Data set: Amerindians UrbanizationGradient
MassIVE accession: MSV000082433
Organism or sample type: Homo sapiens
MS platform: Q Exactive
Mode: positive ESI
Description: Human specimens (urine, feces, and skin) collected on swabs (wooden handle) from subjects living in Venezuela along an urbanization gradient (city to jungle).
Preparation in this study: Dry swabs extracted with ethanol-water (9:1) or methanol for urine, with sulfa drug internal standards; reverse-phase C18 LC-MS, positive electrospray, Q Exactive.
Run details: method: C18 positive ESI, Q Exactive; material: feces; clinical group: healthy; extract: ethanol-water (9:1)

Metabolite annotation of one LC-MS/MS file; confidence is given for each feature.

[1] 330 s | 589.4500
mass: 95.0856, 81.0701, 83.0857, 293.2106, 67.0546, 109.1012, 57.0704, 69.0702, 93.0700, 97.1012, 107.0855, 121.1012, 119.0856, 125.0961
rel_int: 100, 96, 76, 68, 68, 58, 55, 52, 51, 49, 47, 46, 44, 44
ann: C7H11+, C6H9+, C6H11+, C18H29O3+, C5H7+, C8H13+, C4H9+, C5H9+, C7H9+, C7H13+, C8H11+, -, C9H11+, C8H13O+
Identity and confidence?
Ion formula C36H61O6+; adduct and structure open.

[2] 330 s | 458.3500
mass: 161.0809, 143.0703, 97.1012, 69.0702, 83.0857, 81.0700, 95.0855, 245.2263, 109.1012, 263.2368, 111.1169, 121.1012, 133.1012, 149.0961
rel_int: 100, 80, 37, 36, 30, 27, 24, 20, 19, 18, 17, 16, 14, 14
ann: C7H13O4+, C7H11O3+, C7H13+, C5H9+, C6H11+, C6H9+, C7H11+, C18H29+, C8H13+, C18H31O+, C8H15+, -, -, C10H13O+
Best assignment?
Ion C25H48NO6+, likely [M+NH4]+ of C25H44O6; structure open. Likely class: Fatty Acyls.
Structure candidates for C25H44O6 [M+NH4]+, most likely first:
CCCCCCC(CC=CCCCCCCCC(=O)O)OC(=O)CCCCCC(=O)O (in silico) (0.10)
something else (0.90)

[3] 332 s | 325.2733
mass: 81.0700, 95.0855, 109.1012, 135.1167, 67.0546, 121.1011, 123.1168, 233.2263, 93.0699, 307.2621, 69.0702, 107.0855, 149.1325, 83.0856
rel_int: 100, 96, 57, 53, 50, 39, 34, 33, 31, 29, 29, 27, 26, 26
ann: C6H9+, C7H11+, C8H13+, -, C5H7+, -, C9H15+, C17H29+ (C3H8O3 lost), C7H9+, C20H35O2+ (H2O lost), C5H9+, C8H11+, C11H17+, C6H11+
What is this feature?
Ion formula C20H37O3+; adduct and structure open.

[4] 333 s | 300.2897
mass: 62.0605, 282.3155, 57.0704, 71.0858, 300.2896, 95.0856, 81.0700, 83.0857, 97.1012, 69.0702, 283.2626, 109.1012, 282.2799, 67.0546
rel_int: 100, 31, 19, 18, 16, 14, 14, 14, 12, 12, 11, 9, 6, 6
ann: C2H8NO+, -, C4H9+, C5H11+, C18H38NO2+ (precursor), C7H11+, C6H9+, C6H11+, C7H13+, C5H9+, C18H35O2+ (NH3 lost), C8H13+, C18H36NO+ (H2O lost), C5H7+
Best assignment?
N-acylethanolamine; NAE 16:0; C18H37NO2; [M+H]+.

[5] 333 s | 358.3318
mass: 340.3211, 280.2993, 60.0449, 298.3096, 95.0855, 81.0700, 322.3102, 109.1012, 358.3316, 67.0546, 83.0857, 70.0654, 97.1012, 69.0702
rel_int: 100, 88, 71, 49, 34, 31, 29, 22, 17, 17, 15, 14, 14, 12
ann: C21H42NO2+ (H2O lost), C19H38N+ (C2H6O3 lost), C2H6NO+, C19H40NO+ (C2H4O2 lost), C7H11+, C6H9+, C21H40NO+ (2 H2O lost), C8H13+, C21H44NO3+ (precursor), C5H7+, C6H11+, C4H8N+, C7H13+, C5H9+
What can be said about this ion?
Lipid Cer 21:0;O2 (C21H43NO3, [M+H]+); chains and positions are not fixed.
